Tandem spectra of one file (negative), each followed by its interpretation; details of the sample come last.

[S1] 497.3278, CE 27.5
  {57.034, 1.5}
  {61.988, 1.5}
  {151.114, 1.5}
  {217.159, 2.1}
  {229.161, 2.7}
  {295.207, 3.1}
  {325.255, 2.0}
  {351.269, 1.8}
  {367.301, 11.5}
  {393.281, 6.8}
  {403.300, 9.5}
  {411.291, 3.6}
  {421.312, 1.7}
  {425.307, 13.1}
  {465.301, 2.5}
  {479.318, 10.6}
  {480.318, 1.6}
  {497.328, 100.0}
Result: The ion is C31H45O5-. Likely class: Prenol lipids.

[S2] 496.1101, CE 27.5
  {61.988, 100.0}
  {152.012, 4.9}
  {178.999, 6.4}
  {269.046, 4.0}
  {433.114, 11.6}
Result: Precursor ion composition C21H22NO13-; no structure assigned.

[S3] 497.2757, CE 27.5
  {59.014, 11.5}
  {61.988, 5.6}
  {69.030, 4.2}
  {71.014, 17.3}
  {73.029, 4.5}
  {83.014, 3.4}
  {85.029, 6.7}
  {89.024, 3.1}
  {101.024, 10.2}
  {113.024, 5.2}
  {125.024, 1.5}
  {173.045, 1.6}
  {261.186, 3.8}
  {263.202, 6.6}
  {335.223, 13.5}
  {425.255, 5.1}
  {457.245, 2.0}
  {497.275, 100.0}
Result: The ion is C26H41O9-. Likely class: Prenol lipids.

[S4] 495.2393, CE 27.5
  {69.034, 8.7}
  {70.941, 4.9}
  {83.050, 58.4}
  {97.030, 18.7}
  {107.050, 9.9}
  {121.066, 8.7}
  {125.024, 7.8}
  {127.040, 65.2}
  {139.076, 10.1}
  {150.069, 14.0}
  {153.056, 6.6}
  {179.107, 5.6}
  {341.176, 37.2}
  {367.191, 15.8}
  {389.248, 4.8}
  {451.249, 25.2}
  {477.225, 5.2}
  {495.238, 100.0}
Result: Ion C29H35O7-, likely [M-H]- of C29H36O7; structure open.

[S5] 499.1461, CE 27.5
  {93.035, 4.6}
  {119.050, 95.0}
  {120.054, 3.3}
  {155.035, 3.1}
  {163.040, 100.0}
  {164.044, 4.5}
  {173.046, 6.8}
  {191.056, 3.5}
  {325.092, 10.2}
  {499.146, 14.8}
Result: Ion C22H27O13-, likely [M-H]- of C22H28O13; structure open.

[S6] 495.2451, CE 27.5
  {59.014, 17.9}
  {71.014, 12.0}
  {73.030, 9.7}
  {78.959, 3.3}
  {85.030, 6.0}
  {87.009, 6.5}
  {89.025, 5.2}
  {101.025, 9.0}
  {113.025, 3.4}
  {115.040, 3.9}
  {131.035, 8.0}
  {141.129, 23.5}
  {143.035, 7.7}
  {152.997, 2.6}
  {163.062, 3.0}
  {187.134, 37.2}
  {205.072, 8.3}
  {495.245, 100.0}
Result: The ion is C22H39O12-.

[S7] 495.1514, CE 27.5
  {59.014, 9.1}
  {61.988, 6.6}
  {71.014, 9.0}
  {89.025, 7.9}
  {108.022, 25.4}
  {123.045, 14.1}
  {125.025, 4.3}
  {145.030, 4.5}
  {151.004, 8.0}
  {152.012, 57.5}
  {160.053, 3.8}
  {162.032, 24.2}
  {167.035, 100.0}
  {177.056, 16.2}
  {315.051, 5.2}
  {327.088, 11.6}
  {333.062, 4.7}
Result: Ion C23H27O12-, likely [M-H]- of C23H28O12; structure open.

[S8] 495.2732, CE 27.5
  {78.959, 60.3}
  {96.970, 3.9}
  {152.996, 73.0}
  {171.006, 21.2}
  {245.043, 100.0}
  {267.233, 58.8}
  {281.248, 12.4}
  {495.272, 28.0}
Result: [M-H]- of LPG 17:1, C23H45O9P (rule-based lipid annotation).

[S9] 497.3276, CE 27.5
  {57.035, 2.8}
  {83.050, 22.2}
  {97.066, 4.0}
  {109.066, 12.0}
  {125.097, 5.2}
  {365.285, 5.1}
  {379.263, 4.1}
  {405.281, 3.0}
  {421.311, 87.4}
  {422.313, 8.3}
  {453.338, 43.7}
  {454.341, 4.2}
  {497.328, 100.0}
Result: Ion C31H45O5-, likely [M-H]- of C31H46O5; structure open.

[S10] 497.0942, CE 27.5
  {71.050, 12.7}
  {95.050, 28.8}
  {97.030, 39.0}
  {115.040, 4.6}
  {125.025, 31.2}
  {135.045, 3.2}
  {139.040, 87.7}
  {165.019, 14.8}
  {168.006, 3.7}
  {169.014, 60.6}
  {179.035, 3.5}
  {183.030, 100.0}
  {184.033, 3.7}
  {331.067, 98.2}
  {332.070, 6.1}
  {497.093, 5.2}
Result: Ion C21H21O14-, likely [M-H]- of C21H22O14; structure open.

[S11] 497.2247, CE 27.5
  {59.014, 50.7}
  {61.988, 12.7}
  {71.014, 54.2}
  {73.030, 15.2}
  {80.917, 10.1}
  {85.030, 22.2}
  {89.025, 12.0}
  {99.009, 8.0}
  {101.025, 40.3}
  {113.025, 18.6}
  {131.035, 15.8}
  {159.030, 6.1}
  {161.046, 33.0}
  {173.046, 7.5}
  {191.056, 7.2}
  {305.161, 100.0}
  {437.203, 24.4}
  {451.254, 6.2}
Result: The ion is C21H37O13-.

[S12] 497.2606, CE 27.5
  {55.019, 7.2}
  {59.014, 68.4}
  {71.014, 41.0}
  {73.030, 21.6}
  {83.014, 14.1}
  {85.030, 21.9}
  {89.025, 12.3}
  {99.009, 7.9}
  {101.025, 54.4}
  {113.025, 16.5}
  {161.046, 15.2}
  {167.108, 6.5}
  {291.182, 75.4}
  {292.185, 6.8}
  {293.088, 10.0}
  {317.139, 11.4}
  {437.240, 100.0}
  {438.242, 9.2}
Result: Ion C22H41O12-, likely [M+CH3COO]- of C20H38O10; structure open. Likely class: Fatty Acyls.
Candidates for C20H38O10 [M+CH3COO]-, with the chance of each: CCCCCCCCOC1OC(COC2OC(C)C(O)C(O)C2O)C(O)C(O)C1O 0.09 | CCC(CCOC1OC(COC2OC(C)C(O)C(O)C2O)C(O)C(O)C1O)C(C)C (in silico) 0.05 | CCCCCCCCOC1OC(CO)C(O)C(OC2OC(C)C(O)C(O)C2O)C1O 0.04 | CCCCCCCCOC1OC(CO)C(OC2OC(C)C(O)C(O)C2O)C(O)C1O 0.04 | none of these 0.78

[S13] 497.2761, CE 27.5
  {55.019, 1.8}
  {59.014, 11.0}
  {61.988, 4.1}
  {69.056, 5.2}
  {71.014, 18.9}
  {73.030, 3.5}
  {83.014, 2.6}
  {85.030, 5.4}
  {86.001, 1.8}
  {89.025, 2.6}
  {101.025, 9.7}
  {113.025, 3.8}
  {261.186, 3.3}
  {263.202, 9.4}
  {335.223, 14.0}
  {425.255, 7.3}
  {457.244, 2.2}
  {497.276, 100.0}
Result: The ion is C26H41O9-. Likely class: Prenol lipids.

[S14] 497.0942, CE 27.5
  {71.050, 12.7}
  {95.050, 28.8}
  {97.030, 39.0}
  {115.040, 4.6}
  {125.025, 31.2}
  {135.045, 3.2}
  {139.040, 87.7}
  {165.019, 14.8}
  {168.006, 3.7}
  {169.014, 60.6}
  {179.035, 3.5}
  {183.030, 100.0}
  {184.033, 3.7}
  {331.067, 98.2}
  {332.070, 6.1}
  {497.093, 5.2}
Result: Ion C21H21O14-, likely [M-H]- of C21H22O14; structure open.

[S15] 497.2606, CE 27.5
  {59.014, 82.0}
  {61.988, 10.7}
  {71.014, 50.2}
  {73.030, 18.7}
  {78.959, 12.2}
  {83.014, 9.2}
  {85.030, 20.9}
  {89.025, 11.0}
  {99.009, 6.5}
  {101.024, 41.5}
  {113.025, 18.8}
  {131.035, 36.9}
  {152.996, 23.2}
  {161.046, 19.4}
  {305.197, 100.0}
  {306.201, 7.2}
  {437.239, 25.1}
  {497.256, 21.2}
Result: The ion is C22H41O12-.

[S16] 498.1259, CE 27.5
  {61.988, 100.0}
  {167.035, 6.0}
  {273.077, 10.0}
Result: Formula only (level 4): ion C21H24NO13-; adduct uncertain.

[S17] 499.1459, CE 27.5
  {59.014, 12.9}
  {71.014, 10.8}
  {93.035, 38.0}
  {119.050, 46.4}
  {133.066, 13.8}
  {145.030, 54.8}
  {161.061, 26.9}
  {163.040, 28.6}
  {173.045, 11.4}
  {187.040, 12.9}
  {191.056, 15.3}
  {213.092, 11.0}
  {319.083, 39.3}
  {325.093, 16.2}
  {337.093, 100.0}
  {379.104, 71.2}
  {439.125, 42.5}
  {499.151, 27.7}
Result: The ion is C22H27O13-.

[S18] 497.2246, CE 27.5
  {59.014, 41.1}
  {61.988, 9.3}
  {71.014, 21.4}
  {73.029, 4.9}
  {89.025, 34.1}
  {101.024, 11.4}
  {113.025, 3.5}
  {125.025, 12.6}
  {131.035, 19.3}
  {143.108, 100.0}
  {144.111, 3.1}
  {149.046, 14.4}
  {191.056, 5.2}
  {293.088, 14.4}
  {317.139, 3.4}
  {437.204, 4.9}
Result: Tentative composition C21H37O13-.

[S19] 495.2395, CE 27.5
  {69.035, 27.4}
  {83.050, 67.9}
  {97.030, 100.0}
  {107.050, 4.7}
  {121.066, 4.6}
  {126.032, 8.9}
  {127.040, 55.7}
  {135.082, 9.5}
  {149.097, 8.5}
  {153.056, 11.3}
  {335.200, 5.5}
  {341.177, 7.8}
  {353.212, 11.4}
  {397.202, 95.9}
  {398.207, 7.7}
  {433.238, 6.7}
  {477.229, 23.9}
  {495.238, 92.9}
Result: Tentative composition C29H35O7-.

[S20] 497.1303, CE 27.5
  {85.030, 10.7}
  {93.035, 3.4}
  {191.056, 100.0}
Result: Ion C22H25O13-, likely [M-H]- of C22H26O13; structure open.

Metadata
Source given for the study: Schisandra chinensis
Acquired on: Q Exactive
Project: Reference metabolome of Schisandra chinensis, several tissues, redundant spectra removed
